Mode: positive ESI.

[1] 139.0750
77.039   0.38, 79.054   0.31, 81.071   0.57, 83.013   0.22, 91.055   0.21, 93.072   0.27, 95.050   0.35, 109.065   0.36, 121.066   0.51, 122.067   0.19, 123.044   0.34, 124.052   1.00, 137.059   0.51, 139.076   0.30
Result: Composition C8H11O2+; not identified further. Estimated probability 1.00. tR 7.7 min.
Peaks: 139.076 C8H11O2+ (precursor); 124.052 C7H8O2+•; 123.044 C7H7O2+ (loss of CH4); 109.065 C7H9O+ (loss of CH2O); 95.050 C6H7O+ (loss of C2H4O); 91.055 C7H7+ (loss of CH4O2); 83.013 C4H3O2+ (loss of C4H8); 81.071 C6H9+ (loss of C2H2O2); 79.054 C6H7+ (loss of C2H4O2); 77.039 C6H5+ (loss of C2H6O2)

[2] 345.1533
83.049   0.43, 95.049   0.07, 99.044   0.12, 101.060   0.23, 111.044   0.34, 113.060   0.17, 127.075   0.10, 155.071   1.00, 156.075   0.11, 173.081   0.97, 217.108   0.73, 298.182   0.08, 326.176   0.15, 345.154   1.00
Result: Composition C16H25O8+; not identified further. Estimated probability 0.92. tR 7.7 min.
Peaks: 345.154 C16H25O8+ (precursor); 217.108 C10H17O5+; 173.081 C8H13O4+; 155.071 C8H11O3+; 127.075 C7H11O2+; 113.060 C6H9O2+; 111.044 C6H7O2+; 101.060 C5H9O2+; 99.044 C5H7O2+; 95.049 C6H7O+; 83.049 C5H7O+

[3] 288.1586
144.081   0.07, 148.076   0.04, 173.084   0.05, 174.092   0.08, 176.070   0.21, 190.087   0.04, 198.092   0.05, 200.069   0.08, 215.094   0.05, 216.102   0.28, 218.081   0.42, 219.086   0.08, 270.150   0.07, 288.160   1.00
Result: C17H22NO3+; most likely C17H21NO3 as [M+H]+. No structure assigned. Estimated probability 0.87. tR 7.7 min.
Peaks: 288.160 C17H22NO3+ (precursor); 270.150 C17H20NO2+ (loss of H2O); 218.081 C12H12NO3+ (loss of C5H10); 216.102 C13H14NO2+ (loss of C4H8O); 215.094 C13H13NO2+•; 198.092 C13H12NO+ (loss of C4H10O2); 190.087 C11H12NO2+ (loss of C6H10O); 176.070 C10H10NO2+; 174.092 C11H12NO+; 173.084 C11H11NO+•; 148.076 C9H10NO+; 144.081 C10H10N+

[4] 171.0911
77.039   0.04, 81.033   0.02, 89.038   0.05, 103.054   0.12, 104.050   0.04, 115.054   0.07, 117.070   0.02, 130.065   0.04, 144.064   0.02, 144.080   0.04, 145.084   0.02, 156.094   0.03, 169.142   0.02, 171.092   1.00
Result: Composition C11H11N2+; not identified further. Estimated probability 0.98. tR 7.7 min.
Peaks: 171.092 C11H11N2+ (precursor); 144.080 C10H10N+ (loss of HCN); 130.065 C9H8N+ (loss of C2H3N); 117.070 C9H9+ (loss of C2H2N2); 115.054 C9H7+ (loss of C2H4N2); 104.050 C7H6N+ (loss of C4H5N); 103.054 C8H7+ (loss of C3H4N2); 89.038 C7H5+ (loss of C4H6N2); 77.039 C6H5+ (loss of C5H6N2)

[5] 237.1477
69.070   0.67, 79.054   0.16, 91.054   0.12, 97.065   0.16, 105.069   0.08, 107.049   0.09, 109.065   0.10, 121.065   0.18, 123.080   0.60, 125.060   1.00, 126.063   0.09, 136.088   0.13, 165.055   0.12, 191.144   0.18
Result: Composition C14H21O3+; not identified further. Estimated probability 1.00. tR 7.7 min.
Peaks: 191.144 C13H19O+ (loss of CH2O2); 165.055 C9H9O3+ (loss of C5H12); 136.088 C9H12O+•; 125.060 C7H9O2+; 123.080 C8H11O+; 121.065 C8H9O+; 109.065 C7H9O+; 107.049 C7H7O+; 105.069 C8H9+; 97.065 C6H9O+; 91.054 C7H7+; 79.054 C6H7+; 69.070 C5H9+

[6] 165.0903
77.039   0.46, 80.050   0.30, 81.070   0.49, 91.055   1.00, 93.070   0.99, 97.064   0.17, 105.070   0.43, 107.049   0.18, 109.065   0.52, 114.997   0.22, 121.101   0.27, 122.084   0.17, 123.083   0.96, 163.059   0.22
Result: Composition C10H13O2+; not identified further. Estimated probability 1.00. tR 7.8 min.
Peaks: 121.101 C9H13+ (loss of CO2); 109.065 C7H9O+ (loss of C3H4O); 107.049 C7H7O+ (loss of C3H6O); 105.070 C8H9+ (loss of C2H4O2); 93.070 C7H9+ (loss of C3H4O2); 91.055 C7H7+ (loss of C3H6O2); 81.070 C6H9+ (loss of C4H4O2); 77.039 C6H5+ (loss of C4H8O2)
Possible structures for C10H12O2 [M+H]+ (probability): 1-phenylethyl acetate, CC(=O)OC(C)c1ccccc1: 0.13; 3-Phenylbutanoic acid, CC(CC(=O)O)c1ccccc1: 0.08; none of these: 0.79

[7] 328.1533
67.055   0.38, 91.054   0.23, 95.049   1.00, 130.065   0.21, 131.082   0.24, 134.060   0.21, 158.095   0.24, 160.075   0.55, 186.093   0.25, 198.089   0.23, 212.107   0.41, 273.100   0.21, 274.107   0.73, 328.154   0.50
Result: C19H22NO4+; most likely C19H21NO4 as [M+H]+. No structure assigned. Estimated probability 0.84. tR 7.8 min.
Peaks: 328.154 C19H22NO4+ (precursor); 274.107 C15H16NO4+ (loss of C4H6); 273.100 C15H15NO4+•; 212.107 C14H14NO+; 198.089 C10H14O4+•; 160.075 C10H10NO+; 134.060 C8H8NO+; 130.065 C9H8N+; 95.049 C6H7O+; 91.054 C7H7+; 67.055 C5H7+

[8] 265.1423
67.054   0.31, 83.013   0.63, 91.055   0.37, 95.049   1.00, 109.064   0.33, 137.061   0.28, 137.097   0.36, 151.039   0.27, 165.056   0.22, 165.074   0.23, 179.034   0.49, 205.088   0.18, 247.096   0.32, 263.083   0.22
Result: Composition C15H21O4+; not identified further. Estimated probability 0.98. tR 7.8 min.
Peaks: 179.034 C9H7O4+ (loss of C6H14); 165.056 C9H9O3+; 151.039 C8H7O3+; 137.097 C9H13O+; 109.064 C7H9O+; 95.049 C6H7O+; 91.055 C7H7+; 83.013 C4H3O2+; 67.054 C5H7+
Possible structures for C15H20O4 [M+H]+ (probability): Curcolonol, Cc1coc2c1C(=O)C1C(C)(O)CCC(O)C1(C)C2: 0.10; COc1ccc(C23OCC(C(C)C)(CO2)CO3)cc1: 0.04; none of these: 0.86

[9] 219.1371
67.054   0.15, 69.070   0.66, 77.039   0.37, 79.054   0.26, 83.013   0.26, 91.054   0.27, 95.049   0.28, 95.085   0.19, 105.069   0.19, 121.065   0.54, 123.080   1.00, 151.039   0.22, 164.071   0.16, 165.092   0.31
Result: Composition C14H19O2+; not identified further. Estimated probability 1.00. tR 7.8 min.
Peaks: 123.080 C8H11O+ (loss of C6H8O); 121.065 C8H9O+ (loss of C6H10O); 105.069 C8H9+; 95.085 C7H11+; 95.049 C6H7O+; 91.054 C7H7+; 83.013 C4H3O2+; 79.054 C6H7+; 77.039 C6H5+; 69.070 C5H9+; 67.054 C5H7+

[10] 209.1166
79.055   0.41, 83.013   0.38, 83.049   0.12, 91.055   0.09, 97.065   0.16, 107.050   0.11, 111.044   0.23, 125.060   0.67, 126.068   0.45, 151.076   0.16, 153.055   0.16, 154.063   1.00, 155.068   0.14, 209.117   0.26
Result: C12H17O3+; most likely C12H16O3 as [M+H]+. No structure assigned. Estimated probability 0.97. tR 7.9 min.
Peaks: 209.117 C12H17O3+ (precursor); 154.063 C8H10O3+•; 153.055 C8H9O3+ (loss of C4H8); 151.076 C9H11O2+ (loss of C3H6O); 125.060 C7H9O2+ (loss of C5H8O); 111.044 C6H7O2+ (loss of C6H10O); 107.050 C7H7O+; 97.065 C6H9O+; 91.055 C7H7+; 83.049 C5H7O+; 83.013 C4H3O2+; 79.055 C6H7+

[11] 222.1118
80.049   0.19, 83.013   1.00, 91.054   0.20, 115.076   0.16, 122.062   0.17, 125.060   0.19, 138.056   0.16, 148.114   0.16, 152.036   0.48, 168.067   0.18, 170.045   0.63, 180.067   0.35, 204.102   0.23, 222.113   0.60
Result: Composition C12H16NO3+; not identified further. Estimated probability 0.95. tR 7.9 min.
Peaks: 204.102 C12H14NO2+ (loss of H2O); 180.067 C9H10NO3+ (loss of C3H6); 125.060 C7H9O2+ (loss of C5H7NO); 115.076 C6H11O2+; 91.054 C7H7+; 83.013 C4H3O2+; 80.049 C5H6N+

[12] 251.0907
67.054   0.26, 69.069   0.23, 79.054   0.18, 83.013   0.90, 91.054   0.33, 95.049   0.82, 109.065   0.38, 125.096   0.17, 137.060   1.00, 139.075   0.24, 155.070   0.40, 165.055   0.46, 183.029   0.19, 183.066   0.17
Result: C13H15O5+; most likely C13H14O5 as [M+H]+. No structure assigned. Estimated probability 0.85. tR 7.9 min.
Peaks: 183.066 C9H11O4+ (loss of C4H4O); 183.029 C8H7O5+ (loss of C5H8); 165.055 C9H9O3+ (loss of C4H6O2); 155.070 C8H11O3+ (loss of C5H4O2); 139.075 C8H11O2+; 137.060 C8H9O2+; 109.065 C7H9O+; 95.049 C6H7O+; 91.054 C7H7+; 83.013 C4H3O2+; 79.054 C6H7+; 69.069 C5H9+; 67.054 C5H7+

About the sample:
Organism or sample type: Penicillium chrysogenum
Instrument: impact II
Preparation in this study: Fungal extracts analyzed on a Bruker Impact II QTOF mass spectrometer.
Material: fungal extract
Data set: Set of Amazonian fungal strains part 3
